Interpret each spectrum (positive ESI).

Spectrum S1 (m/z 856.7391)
243.2125 1 C18H27+
261.2197 1 C18H29O+
299.2568 1 C18H35O3+
337.2730 2 C21H37O3+
339.2941 1
509.4606 1
523.4696 1 C33H63O4+
535.4748 4
547.4695 1 C35H63O4+
557.4576 3 C36H61O4+
559.4716 11 C36H63O4+
561.4883 13 C36H65O4+
563.5047 4 C36H67O4+
569.4628 1
571.4750 1 C37H63O4+
573.4893 2 C37H65O4+
575.5027 2 C37H67O4+
583.4738 2 C38H63O4+
585.4883 1 C38H65O4+
597.4862 9 C39H65O4+
599.5024 12 C39H67O4+
601.5182 6 C39H69O4+
611.5071 1 C40H67O4+
761.5078 1
797.5031 1
821.6989 1 C54H93O5+ (H2O + NH3 lost)
839.7154 11 C54H95O6+ (NH3 lost)
856.7402 100 C54H98NO6+ precursor
Interpretation: Composition C54H98NO6+; not identified further. Class: Glycerolipids. (p = 1.00). Retention 9.9 min.

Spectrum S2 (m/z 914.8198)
88.1127 19
577.5162 4
599.4983 2
601.5161 20 C39H69O4+
603.5342 100 C39H71O4+
610.5901 2
615.5023 6 C39H67O5+
627.5387 2
897.7540 17
Interpretation: Composition C58H108NO6+; not identified further. Class: Glycerolipids. (p = 0.99). Retention 10.0 min.

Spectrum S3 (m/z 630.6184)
250.2545 2 C17H32N+
252.2696 1 C17H34N+
262.2530 17 C18H32N+
264.2690 16 C18H34N+
280.2643 3 C18H34NO+
282.2807 2 C18H36NO+
368.3841 1
600.6154 1
612.6097 8 C42H78NO+ (H2O lost)
630.6179 100 C42H80NO2+ precursor
Interpretation: Lipid: Cer 42:2;O2 (C42H81NO3, [M+H-H2O]+). Retention 10.3 min.

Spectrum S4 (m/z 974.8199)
203.1795 1 C15H23+
269.2279 1 C20H29+
287.2364 1 C20H31O+
311.2353 1 C22H31O+
313.2535 1 C22H33O+
339.2895 1 C21H39O3+
341.3055 1 C21H41O3+
625.5186 1 C41H69O4+
627.5334 6 C41H71O4+
629.5518 11 C41H73O4+
647.5070 1 C43H67O4+
649.5167 2 C43H69O4+
651.5352 2 C43H71O4+
653.5499 10 C43H73O4+
655.5620 1 C43H75O4+
673.5184 4 C45H69O4+
675.5353 1 C45H71O4+
677.5543 1 C45H73O4+
957.7883 6 C63H105O6+ (NH3 lost)
974.8190 100 C63H108NO6+ precursor
Interpretation: Lipid: TG 60:9 (C63H104O6, [M+NH4]+). Only the total of carbons and double bonds is known. Retention 10.4 min.

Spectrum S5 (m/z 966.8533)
339.2908 1
593.5423 1
619.5662 2 C40H75O4+
621.5841 4 C40H77O4+
623.5037 5 C41H67O4+
625.5156 1
645.5798 12 C42H77O4+
647.5956 5 C42H79O4+
651.5286 1
653.5479 1
661.6642 1
665.5508 1
667.5579 1
669.5831 3 C44H77O4+
679.5443 1
693.5870 1
883.7558 1
884.7738 35 C56H102NO6+ (C6H10 lost)
908.7798 1
931.7995 1
949.8246 6 C62H109O6+ (NH3 lost)
966.8472 100 C62H112NO6+ precursor
Interpretation: Composition C62H112NO6+; not identified further. Class: Glycerolipids. (p = 0.92). Retention 10.8 min.

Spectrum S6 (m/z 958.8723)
575.5023 6 C37H67O4+
601.5168 2 C39H69O4+
603.5361 6 C39H71O4+
629.5500 2 C41H73O4+
631.5657 18 C41H75O4+
635.6067 1
636.5990 1
637.6022 1
657.5770 2 C43H77O4+
659.5981 17 C43H79O4+
661.6121 8 C43H81O4+
685.6107 6 C45H81O4+
687.6320 1 C45H83O4+
857.7432 1
941.8465 4 C61H113O6+ (NH3 lost)
958.8815 100 C61H116NO6+ precursor
Interpretation: Best ion formula, uncertain: C61H116NO6+. Retention 11.0 min.

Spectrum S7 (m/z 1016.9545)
577.5190 3 C37H69O4+
603.5350 1 C39H71O4+
605.5506 11 C39H73O4+
631.5657 2 C41H75O4+
633.5823 6 C41H77O4+
659.5971 1 C43H79O4+
661.6133 3 C43H81O4+
687.6299 2 C45H83O4+
689.6445 9 C45H85O4+
715.6605 9 C47H87O4+
717.6760 14 C47H89O4+
719.6894 1 C47H91O4+
743.6913 7 C49H91O4+
999.9395 2 C65H123O6+ (NH3 lost)
1016.9595 100 C65H126NO6+ precursor
Interpretation: [M+NH4]+ of TG 62:2, C65H122O6 (rule-based lipid annotation). Retention 11.8 min.

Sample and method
Source: Rattus norvegicus
Material: plasma
Method: RP LC-QTOF
Project: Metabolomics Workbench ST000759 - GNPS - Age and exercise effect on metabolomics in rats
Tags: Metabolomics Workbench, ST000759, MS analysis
